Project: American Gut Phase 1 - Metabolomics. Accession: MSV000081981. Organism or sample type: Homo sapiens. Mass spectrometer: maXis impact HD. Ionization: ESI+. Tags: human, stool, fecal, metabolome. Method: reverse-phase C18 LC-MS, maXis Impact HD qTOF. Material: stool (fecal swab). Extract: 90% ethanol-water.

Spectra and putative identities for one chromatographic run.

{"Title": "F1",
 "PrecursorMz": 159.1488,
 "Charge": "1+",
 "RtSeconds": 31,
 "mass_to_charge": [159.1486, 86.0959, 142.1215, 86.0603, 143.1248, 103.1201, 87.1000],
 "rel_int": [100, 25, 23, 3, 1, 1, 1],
 "ion": ["precursor", "C5H12N+ (loss of C3H7NO)", "C8H16NO+ (loss of NH3)", "C4H8NO+ (loss of C4H11N)", "", "", ""]}
Assignment: Putatively C3:0 Cadaverine (C8H18N2O, [M+H]+): CCC(=O)NCCCCCN

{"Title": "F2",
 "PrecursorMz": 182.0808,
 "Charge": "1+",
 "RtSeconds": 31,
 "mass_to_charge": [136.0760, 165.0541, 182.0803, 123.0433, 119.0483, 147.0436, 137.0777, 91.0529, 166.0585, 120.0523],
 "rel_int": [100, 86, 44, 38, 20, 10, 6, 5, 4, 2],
 "ion": ["C8H10NO+ (loss of CH2O2)", "C9H9O3+ (loss of NH3)", "precursor", "C7H7O2+ (loss of C2H5NO)", "C8H7O+ (loss of CH5NO2)", "C9H7O2+ (loss of H2O + NH3)", "", "C7H7+ (loss of C2H5NO3)", "", ""]}
Assignment: [M+H]+ of Tyrosine (C9H11NO3); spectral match. NC(Cc1ccc(O)cc1)C(=O)O. Class: Organic acids and derivatives > Carboxylic acids and derivatives.

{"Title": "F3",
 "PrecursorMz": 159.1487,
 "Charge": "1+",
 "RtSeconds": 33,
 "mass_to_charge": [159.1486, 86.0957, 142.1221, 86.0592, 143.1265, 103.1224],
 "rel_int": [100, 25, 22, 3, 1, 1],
 "ion": ["precursor", "C5H12N+ (loss of C3H7NO)", "C8H16NO+ (loss of NH3)", "C4H8NO+ (loss of C4H11N)", "", ""]}
Assignment: C3:0 Cadaverine, CCC(=O)NCCCCCN; C8H18N2O, [M+H]+. No standard was run. Likely class: Carboxylic acids and derivatives.
Chance of each structure for C8H18N2O [M+H]+: C3:0 Cadaverine, CCC(=O)NCCCCCN, p=0.97 | not listed, p=0.03

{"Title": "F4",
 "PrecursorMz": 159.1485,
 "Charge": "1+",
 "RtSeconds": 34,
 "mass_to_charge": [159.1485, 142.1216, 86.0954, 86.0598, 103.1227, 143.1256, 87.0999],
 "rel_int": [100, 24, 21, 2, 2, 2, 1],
 "ion": ["precursor", "C8H16NO+ (loss of NH3)", "C5H12N+ (loss of C3H7NO)", "C4H8NO+ (loss of C4H11N)", "C5H15N2+ (loss of C3H4O)", "", ""]}
Assignment: C3:0 Cadaverine, CCC(=O)NCCCCCN; C8H18N2O, [M+H]+. No standard was run. Likely class: Carboxylic acids and derivatives.
Chance of each structure for C8H18N2O [M+H]+: C3:0 Cadaverine, CCC(=O)NCCCCCN, p=0.98 | not listed, p=0.02

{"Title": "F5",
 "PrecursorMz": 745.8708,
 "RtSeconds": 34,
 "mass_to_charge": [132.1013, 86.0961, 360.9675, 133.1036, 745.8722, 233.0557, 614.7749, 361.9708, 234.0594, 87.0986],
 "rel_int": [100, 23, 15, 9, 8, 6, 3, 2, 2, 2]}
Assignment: No confident match or formula.

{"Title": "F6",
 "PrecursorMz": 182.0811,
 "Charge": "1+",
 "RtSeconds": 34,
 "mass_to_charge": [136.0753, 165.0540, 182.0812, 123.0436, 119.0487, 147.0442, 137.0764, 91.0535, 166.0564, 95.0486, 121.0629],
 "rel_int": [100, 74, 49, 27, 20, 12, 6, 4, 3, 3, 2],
 "ion": ["C8H10NO+ (loss of CH2O2)", "C9H9O3+ (loss of NH3)", "precursor", "C7H7O2+ (loss of C2H5NO)", "C8H7O+ (loss of CH5NO2)", "C9H7O2+ (loss of H2O + NH3)", "", "C7H7+ (loss of C2H5NO3)", "", "C6H7O+ (loss of C3H5NO2)", ""]}
Assignment: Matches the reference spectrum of Tyrosine. Formula C9H11NO3, ion [M+H]+, structure NC(Cc1ccc(O)cc1)C(=O)O. Class: Organic acids and derivatives > Carboxylic acids and derivatives.

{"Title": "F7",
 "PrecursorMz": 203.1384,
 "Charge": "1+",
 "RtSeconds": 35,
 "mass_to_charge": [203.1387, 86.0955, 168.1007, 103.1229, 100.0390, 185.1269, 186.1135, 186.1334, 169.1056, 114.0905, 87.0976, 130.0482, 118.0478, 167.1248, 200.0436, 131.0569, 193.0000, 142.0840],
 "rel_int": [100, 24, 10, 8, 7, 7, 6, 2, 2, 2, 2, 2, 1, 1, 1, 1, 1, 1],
 "ion": ["precursor", "C5H12N+ (loss of C4H7NO3)", "C9H14NO2+ (loss of H2O + NH3)", "C5H15N2+ (loss of C4H4O3)", "C4H6NO2+ (loss of C5H13NO)", "C9H17N2O2+ (loss of H2O)", "", "", "", "C6H12NO+ (loss of C3H7NO2)", "", "", "", "", "", "", "", ""]}
Assignment: Likely formula C9H18N2O3 ([M+H]+, ion C9H19N2O3+).
Chance of each structure for C9H18N2O3 [M+H]+: 4-(5-aminopentylamino)-4-oxobutanoic acid, NCCCCCNC(=O)CCC(=O)O (in silico), p=0.19 | not listed, p=0.81

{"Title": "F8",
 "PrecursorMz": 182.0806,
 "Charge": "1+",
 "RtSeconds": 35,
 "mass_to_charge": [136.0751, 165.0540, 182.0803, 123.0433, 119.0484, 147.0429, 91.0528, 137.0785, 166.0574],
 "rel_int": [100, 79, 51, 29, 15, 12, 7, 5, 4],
 "ion": ["C8H10NO+ (loss of CH2O2)", "C9H9O3+ (loss of NH3)", "precursor", "C7H7O2+ (loss of C2H5NO)", "C8H7O+ (loss of CH5NO2)", "C9H7O2+ (loss of H2O + NH3)", "", "", ""]}
Assignment: Level 2: Tyrosine | C9H11NO3 | [M+H]+ | NC(Cc1ccc(O)cc1)C(=O)O. Belongs to Organic acids and derivatives > Carboxylic acids and derivatives.

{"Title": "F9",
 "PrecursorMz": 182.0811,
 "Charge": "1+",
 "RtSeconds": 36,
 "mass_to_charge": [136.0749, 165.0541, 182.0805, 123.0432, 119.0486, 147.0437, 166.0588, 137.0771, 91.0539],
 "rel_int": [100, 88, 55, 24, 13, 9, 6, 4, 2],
 "ion": ["C8H10NO+ (loss of CH2O2)", "C9H9O3+ (loss of NH3)", "precursor", "C7H7O2+ (loss of C2H5NO)", "C8H7O+ (loss of CH5NO2)", "C9H7O2+ (loss of H2O + NH3)", "", "", ""]}
Assignment: Neutral formula C9H11NO3 ([M+H]+); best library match Tyrosine, SMILES NC(Cc1ccc(O)cc1)C(=O)O. Compound class: Organic acids and derivatives / Carboxylic acids and derivatives.

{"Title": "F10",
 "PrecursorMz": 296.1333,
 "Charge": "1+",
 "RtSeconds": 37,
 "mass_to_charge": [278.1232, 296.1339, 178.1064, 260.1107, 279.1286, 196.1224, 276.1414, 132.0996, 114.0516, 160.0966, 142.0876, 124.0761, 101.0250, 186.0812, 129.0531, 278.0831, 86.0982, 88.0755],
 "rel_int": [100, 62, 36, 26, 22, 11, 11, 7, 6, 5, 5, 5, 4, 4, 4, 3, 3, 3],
 "ion": ["C11H20NO7+ (loss of H2O)", "precursor", "C7H16NO4+ (loss of C4H6O4)", "C11H18NO6+ (loss of 2 H2O)", "", "", "", "", "", "C7H14NO3+ (loss of C4H8O5)", "", "C7H10NO+ (loss of C4H12O7)", "", "", "", "", "", ""]}
Assignment: Likely formula C11H21NO8 ([M+H]+, ion C11H22NO8+).
Chance of each structure for C11H21NO8 [M+H]+: CN(CC(O)C(O)C(O)C(O)CO)C(=O)CCC(=O)O (in silico), p=0.12 | not listed, p=0.88

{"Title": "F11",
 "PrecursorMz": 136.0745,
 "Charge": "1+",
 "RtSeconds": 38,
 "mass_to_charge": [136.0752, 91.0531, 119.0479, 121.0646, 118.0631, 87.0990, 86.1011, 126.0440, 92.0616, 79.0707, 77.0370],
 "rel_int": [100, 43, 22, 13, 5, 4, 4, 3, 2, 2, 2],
 "ion": ["precursor", "C7H7+ (loss of CH3NO)", "C8H7O+ (loss of NH3)", "", "", "", "", "", "", "", ""]}
Assignment: The ion is C8H10NO+. May be an in-source fragment.

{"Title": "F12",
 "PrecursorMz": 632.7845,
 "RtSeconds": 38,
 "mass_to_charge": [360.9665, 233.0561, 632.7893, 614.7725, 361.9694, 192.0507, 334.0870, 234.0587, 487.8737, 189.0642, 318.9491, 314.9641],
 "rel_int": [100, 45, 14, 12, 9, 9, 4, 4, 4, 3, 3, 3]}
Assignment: No confident match or formula.

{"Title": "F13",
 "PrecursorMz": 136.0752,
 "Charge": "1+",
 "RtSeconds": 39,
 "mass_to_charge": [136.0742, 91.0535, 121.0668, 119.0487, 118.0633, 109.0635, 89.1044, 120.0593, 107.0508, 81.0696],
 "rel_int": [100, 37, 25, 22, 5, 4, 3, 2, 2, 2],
 "ion": ["precursor", "C7H7+ (loss of CH3NO)", "", "C8H7O+ (loss of NH3)", "", "C7H9O+ (loss of HCN)", "", "", "", "C6H9+ (loss of C2HNO)"]}
Assignment: The ion is C8H10NO+. May be an in-source fragment.

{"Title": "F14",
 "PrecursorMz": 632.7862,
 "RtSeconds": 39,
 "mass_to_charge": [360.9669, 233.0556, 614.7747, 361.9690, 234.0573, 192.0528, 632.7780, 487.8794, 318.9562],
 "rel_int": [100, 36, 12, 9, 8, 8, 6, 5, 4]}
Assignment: Not annotated.

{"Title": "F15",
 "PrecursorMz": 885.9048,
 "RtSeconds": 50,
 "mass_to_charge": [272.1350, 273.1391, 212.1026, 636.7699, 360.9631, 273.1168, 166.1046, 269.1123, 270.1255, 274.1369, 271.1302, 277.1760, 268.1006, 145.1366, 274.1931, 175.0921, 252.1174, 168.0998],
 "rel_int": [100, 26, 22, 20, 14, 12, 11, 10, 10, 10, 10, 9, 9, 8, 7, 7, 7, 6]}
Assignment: Unassigned.

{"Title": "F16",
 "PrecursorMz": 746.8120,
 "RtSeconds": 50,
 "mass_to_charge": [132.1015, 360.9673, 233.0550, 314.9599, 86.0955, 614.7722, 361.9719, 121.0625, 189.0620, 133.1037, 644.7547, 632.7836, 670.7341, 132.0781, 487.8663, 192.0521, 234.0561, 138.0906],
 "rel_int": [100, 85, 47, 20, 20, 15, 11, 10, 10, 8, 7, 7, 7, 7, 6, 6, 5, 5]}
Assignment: Unassigned.

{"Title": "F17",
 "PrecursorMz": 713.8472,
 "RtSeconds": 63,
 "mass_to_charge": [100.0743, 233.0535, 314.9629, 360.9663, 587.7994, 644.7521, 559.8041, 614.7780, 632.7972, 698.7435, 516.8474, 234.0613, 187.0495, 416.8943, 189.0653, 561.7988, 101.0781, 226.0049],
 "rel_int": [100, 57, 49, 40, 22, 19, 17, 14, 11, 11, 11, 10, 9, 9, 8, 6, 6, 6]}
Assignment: Not annotated.

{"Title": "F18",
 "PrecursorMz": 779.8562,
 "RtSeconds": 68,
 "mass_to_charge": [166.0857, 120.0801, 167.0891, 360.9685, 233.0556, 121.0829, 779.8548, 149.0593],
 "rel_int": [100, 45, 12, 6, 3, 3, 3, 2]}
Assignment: Not annotated.

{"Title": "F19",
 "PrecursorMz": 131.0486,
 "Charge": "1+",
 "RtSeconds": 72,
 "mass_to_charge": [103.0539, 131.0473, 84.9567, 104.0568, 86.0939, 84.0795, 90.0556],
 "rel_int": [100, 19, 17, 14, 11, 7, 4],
 "ion": ["C8H7+ (loss of CO)", "precursor", "", "", "", "", ""]}
Assignment: The ion is C9H7O+.
Chance of each structure for C9H8O2 [M+H-H2O]+: Cinnamic acid, O=C(O)C=Cc1ccccc1, p=0.30 | not listed, p=0.70

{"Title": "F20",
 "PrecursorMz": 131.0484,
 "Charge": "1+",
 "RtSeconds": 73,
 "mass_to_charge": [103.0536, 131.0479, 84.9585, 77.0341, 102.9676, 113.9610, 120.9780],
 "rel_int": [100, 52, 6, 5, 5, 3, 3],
 "ion": ["C8H7+ (loss of CO)", "precursor", "", "", "", "", ""]}
Assignment: The ion is C9H7O+.

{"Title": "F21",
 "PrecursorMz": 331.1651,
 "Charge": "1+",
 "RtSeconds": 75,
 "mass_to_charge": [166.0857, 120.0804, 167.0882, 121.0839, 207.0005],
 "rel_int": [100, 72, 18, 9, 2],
 "ion": ["C9H12NO2+ (loss of C9H11NO2)", "C8H10N+ phenylalanine immonium", "", "", ""]}
Assignment: C9H11NO2, seen as [2M+H]+. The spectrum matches Phenylalanine, NC(Cc1ccccc1)C(=O)O (MSI level 2).

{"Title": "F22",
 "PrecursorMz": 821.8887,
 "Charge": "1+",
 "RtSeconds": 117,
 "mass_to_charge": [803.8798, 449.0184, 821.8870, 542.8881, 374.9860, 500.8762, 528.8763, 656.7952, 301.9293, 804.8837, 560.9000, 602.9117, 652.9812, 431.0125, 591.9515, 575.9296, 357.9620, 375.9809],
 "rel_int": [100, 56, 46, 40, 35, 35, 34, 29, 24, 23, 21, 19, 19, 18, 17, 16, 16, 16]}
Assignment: [M+H]+ of C19H26I3N3O9. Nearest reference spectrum Iohexol, CC(=O)N(CC(O)CO)c1c(I)c(C(=O)NCC(O)CO)c(I)c(C(=O)NCC(O)CO)c1I; the fit is partial, so an isomer is as likely.

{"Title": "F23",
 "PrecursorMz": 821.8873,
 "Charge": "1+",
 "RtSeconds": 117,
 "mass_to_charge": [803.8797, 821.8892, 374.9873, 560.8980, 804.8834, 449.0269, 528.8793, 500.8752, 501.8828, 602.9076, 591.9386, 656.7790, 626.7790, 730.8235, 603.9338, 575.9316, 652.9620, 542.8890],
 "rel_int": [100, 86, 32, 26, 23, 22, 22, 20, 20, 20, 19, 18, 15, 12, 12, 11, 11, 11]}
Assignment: Level 3: C19H26I3N3O9 | [M+H]+ | Iohexol or isomer | CC(=O)N(CC(O)CO)c1c(I)c(C(=O)NCC(O)CO)c(I)c(C(=O)NCC(O)CO)c1I

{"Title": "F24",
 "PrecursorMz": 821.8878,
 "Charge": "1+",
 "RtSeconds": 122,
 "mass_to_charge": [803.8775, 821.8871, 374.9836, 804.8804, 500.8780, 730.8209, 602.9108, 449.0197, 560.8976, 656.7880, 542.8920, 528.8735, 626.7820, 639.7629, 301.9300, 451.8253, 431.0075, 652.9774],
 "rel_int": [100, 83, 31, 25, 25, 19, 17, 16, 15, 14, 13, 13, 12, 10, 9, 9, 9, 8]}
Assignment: Formula C19H26I3N3O9, ion [M+H]+. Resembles Iohexol (CC(=O)N(CC(O)CO)c1c(I)c(C(=O)NCC(O)CO)c(I)c(C(=O)NCC(O)CO)c1I) but not peak for peak; possibly an isomer. Class: Benzene and substituted derivatives.

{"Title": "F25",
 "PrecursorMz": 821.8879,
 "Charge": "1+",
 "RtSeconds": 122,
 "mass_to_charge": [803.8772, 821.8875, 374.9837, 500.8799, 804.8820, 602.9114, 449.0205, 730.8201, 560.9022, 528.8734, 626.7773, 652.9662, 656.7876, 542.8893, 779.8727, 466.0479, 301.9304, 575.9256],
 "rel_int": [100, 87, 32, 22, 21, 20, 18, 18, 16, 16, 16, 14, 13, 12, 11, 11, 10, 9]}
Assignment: Level 3: C19H26I3N3O9 | [M+H]+ | Iohexol or isomer | CC(=O)N(CC(O)CO)c1c(I)c(C(=O)NCC(O)CO)c(I)c(C(=O)NCC(O)CO)c1I

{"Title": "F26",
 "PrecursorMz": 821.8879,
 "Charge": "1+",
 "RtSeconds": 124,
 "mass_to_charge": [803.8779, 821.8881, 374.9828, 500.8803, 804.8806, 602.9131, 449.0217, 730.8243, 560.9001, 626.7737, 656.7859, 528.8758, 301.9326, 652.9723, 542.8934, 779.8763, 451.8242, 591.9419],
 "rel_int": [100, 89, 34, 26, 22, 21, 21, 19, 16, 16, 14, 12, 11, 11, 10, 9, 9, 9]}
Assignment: Level 3: C19H26I3N3O9 | [M+H]+ | Iohexol or isomer | CC(=O)N(CC(O)CO)c1c(I)c(C(=O)NCC(O)CO)c(I)c(C(=O)NCC(O)CO)c1I

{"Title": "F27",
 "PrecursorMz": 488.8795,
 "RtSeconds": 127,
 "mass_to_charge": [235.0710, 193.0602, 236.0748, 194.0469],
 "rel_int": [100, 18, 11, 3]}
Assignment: Unknown.

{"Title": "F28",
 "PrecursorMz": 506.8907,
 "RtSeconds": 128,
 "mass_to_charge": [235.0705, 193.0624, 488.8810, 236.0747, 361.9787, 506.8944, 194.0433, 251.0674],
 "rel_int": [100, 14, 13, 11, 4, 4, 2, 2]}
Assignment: Unassigned.

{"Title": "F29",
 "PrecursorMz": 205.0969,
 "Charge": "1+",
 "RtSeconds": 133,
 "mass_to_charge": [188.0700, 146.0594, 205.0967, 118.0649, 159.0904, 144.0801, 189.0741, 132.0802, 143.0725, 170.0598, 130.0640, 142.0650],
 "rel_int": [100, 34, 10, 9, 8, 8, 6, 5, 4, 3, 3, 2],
 "ion": ["C11H10NO2+ (loss of NH3)", "C9H8NO+ (loss of C2H5NO)", "precursor", "C8H8N+ (loss of C3H5NO2)", "C10H11N2+ (loss of CH2O2)", "C10H10N+ (loss of CH3NO2)", "", "C9H10N+ (loss of C2H3NO2)", "", "C11H8NO+ (loss of H2O + NH3)", "C9H8N+ (loss of C2H5NO2)", "C10H8N+ (loss of CH5NO2)"]}
Assignment: [M+H]+, C11H12N2O2, NC(Cc1c[nH]c2ccccc12)C(=O)O, Tryptophan [level 2] The isomer O=C(O)CNCc1c[nH]c2ccccc12 fits about as well.
